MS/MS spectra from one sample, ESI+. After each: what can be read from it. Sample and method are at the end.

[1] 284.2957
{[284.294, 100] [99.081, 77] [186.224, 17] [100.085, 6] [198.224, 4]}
Ion C18H38NO+, likely [M+H]+ of C18H37NO; structure open. Estimated probability 0.92. Elutes at 284 s.
Fragment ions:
- 99.081 = C6H11O+
- 186.224 = C12H28N+ (C6H10O lost)
- 198.224 = C13H28N+ (C5H10O lost)
- 284.294 = precursor

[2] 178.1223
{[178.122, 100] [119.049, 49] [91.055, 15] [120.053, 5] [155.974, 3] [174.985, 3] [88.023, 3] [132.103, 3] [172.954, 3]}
Composition C11H16NO+; not identified further. Estimated probability 1.00. Elutes at 272 s.
Fragment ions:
- 91.055 = C7H7+ (C4H9NO lost)
- 119.049 = C8H7O+ (C3H9N lost)
- 178.122 = precursor

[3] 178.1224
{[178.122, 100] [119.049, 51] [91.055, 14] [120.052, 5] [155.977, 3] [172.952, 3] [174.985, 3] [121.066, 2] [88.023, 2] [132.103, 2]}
Composition C11H16NO+; not identified further. Estimated probability 1.00. Elutes at 277 s.
Fragment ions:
- 91.055 = C7H7+ (C4H9NO lost)
- 119.049 = C8H7O+ (C3H9N lost)
- 121.066 = C8H9O+ (C3H7N lost)
- 178.122 = precursor

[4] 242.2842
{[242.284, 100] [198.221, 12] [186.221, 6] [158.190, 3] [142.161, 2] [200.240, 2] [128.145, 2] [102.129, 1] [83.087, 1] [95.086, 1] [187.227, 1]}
Composition C16H36N+; not identified further. Estimated probability 0.90. Elutes at 277 s.
Fragment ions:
- 83.087 = C6H11+
- 102.129 = C6H16N+
- 128.145 = C8H18N+
- 142.161 = C9H20N+
- 158.190 = C10H24N+ (C6H12 lost)
- 186.221 = C12H28N+ (C4H8 lost)
- 198.221 = C13H28N+ (C3H8 lost)
- 200.240 = C13H30N+ (C3H6 lost)
- 242.284 = precursor

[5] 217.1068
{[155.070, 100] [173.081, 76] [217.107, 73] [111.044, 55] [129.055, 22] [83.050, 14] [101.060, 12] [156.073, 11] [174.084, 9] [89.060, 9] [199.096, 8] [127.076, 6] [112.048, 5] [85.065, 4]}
Composition C10H17O5+; not identified further. Estimated probability 0.99. Elutes at 279 s.
Fragment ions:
- 83.050 = C5H7O+
- 85.065 = C5H9O+
- 89.060 = C4H9O2+
- 101.060 = C5H9O2+
- 111.044 = C6H7O2+
- 127.076 = C7H11O2+ (C3H6O3 lost)
- 129.055 = C6H9O3+ (C4H8O2 lost)
- 155.070 = C8H11O3+ (C2H6O2 lost)
- 173.081 = C8H13O4+ (C2H4O lost)
- 199.096 = C10H15O4+ (H2O lost)
- 217.107 = precursor

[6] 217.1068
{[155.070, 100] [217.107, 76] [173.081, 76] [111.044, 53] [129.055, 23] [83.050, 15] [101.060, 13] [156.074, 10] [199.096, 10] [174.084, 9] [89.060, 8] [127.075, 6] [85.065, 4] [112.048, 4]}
Composition C10H17O5+; not identified further. Estimated probability 0.99. Elutes at 273 s.
Fragment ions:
- 83.050 = C5H7O+
- 85.065 = C5H9O+
- 89.060 = C4H9O2+
- 101.060 = C5H9O2+
- 111.044 = C6H7O2+
- 127.075 = C7H11O2+ (C3H6O3 lost)
- 129.055 = C6H9O3+ (C4H8O2 lost)
- 155.070 = C8H11O3+ (C2H6O2 lost)
- 173.081 = C8H13O4+ (C2H4O lost)
- 199.096 = C10H15O4+ (H2O lost)
- 217.107 = precursor

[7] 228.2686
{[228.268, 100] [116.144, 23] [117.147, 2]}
Composition C15H34N+; not identified further. Estimated probability 1.00. Elutes at 280 s.
Fragment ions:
- 116.144 = C7H18N+
- 228.268 = precursor

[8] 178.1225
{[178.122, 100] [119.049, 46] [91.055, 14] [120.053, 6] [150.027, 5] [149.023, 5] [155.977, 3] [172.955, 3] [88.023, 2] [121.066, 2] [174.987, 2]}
Composition C11H16NO+; not identified further. Possibly formed in the source. Estimated probability 1.00. Elutes at 283 s.
Fragment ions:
- 91.055 = C7H7+ (C4H9NO lost)
- 119.049 = C8H7O+ (C3H9N lost)
- 121.066 = C8H9O+ (C3H7N lost)
- 178.122 = precursor

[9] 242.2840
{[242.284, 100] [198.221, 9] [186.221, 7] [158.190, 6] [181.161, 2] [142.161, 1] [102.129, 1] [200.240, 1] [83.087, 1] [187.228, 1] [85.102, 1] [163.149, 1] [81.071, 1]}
Composition C16H36N+; not identified further. Estimated probability 0.99. Elutes at 282 s.
Fragment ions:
- 83.087 = C6H11+
- 85.102 = C6H13+
- 102.129 = C6H16N+
- 142.161 = C9H20N+
- 158.190 = C10H24N+ (C6H12 lost)
- 186.221 = C12H28N+ (C4H8 lost)
- 198.221 = C13H28N+ (C3H8 lost)
- 200.240 = C13H30N+ (C3H6 lost)
- 242.284 = precursor

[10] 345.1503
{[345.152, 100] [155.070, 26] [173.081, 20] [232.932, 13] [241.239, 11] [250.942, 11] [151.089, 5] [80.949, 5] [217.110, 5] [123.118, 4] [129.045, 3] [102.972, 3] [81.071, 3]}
Composition C14H26NaO8+; not identified further. Another ion of the same compound would help confirm this. Estimated probability 0.91. Elutes at 283 s.
Fragment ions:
- 81.071 = C6H9+
- 123.118 = C9H15+
- 173.081 = C8H13O4+
- 217.110 = C10H17O5+
- 345.152 = precursor

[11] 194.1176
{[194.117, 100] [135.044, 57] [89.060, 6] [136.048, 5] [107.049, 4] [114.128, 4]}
Composition C11H16NO2+; not identified further. Estimated probability 0.99. Elutes at 276 s.
Fragment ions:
- 107.049 = C7H7O+ (C4H9NO lost)
- 135.044 = C8H7O2+ (C3H9N lost)
- 194.117 = precursor

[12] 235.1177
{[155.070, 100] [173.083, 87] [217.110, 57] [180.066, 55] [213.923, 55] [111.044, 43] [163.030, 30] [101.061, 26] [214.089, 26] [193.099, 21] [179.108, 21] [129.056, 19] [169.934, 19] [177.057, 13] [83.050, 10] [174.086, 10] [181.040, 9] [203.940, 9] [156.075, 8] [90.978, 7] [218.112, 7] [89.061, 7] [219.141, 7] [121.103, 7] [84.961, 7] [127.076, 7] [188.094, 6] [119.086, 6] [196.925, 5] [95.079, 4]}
Ion C10H19O6+, likely [M+H]+ of C10H18O6; structure open. Estimated probability 0.97. Elutes at 282 s.
Structure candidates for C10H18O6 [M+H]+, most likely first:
- bis(2-hydroxyethyl) hexanedioate, O=C(CCCCC(=O)OCCO)OCCO 0.21
- 6-[2-(2-hydroxyethoxy)ethoxy]-6-oxohexanoic acid, O=C(O)CCCCC(=O)OCCOCCO 0.05
- something else 0.74
Fragment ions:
- 83.050 = C5H7O+
- 89.061 = C4H9O2+
- 101.061 = C5H9O2+
- 111.044 = C6H7O2+
- 119.086 = C9H11+
- 121.103 = C9H13+
- 127.076 = C7H11O2+
- 129.056 = C6H9O3+
- 155.070 = C8H11O3+ (C2H8O3 lost)
- 173.083 = C8H13O4+ (C2H6O2 lost)
- 217.110 = C10H17O5+ (H2O lost)

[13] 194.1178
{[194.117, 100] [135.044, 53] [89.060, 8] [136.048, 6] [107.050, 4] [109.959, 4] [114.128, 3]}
Composition C11H16NO2+; not identified further. Estimated probability 0.99. Elutes at 281 s.
Fragment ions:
- 107.050 = C7H7O+ (C4H9NO lost)
- 135.044 = C8H7O2+ (C3H9N lost)
- 194.117 = precursor

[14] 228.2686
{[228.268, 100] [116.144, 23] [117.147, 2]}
Composition C15H34N+; not identified further. Estimated probability 0.98. Elutes at 285 s.
Fragment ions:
- 116.144 = C7H18N+
- 228.268 = precursor

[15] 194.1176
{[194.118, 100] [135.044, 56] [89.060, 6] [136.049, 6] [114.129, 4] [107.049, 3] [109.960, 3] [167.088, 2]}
Composition C11H16NO2+; not identified further. Estimated probability 0.99. Elutes at 287 s.
Fragment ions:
- 107.049 = C7H7O+ (C4H9NO lost)
- 135.044 = C8H7O2+ (C3H9N lost)
- 194.118 = precursor

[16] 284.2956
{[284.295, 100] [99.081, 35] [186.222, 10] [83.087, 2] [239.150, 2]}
Ion C18H38NO+, likely [M+H]+ of C18H37NO; structure open. Estimated probability 0.92. Elutes at 271 s.
Fragment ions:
- 83.087 = C6H11+
- 99.081 = C6H11O+
- 186.222 = C12H28N+ (C6H10O lost)
- 284.295 = precursor

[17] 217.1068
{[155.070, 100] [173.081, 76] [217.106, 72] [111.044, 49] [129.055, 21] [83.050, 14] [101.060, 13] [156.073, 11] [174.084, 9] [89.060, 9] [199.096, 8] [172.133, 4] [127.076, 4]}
Composition C10H17O5+; not identified further. Estimated probability 0.99. Elutes at 284 s.
Fragment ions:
- 83.050 = C5H7O+
- 89.060 = C4H9O2+
- 101.060 = C5H9O2+
- 111.044 = C6H7O2+
- 127.076 = C7H11O2+ (C3H6O3 lost)
- 129.055 = C6H9O3+ (C4H8O2 lost)
- 155.070 = C8H11O3+ (C2H6O2 lost)
- 173.081 = C8H13O4+ (C2H4O lost)
- 199.096 = C10H15O4+ (H2O lost)
- 217.106 = precursor

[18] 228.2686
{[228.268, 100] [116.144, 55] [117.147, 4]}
Composition C15H34N+; not identified further. Class: Organonitrogen compounds. Estimated probability 0.98. Elutes at 274 s.
Fragment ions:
- 116.144 = C7H18N+
- 228.268 = precursor

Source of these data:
Organism or sample type: Homo sapiens
Instrument: Q Exactive
Study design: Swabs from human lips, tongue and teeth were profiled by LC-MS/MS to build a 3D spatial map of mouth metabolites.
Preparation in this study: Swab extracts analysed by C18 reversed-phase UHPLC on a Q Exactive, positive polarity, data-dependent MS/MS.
Material: mouth swab
Method: C18 RP-UHPLC, Q Exactive, positive mode
Study: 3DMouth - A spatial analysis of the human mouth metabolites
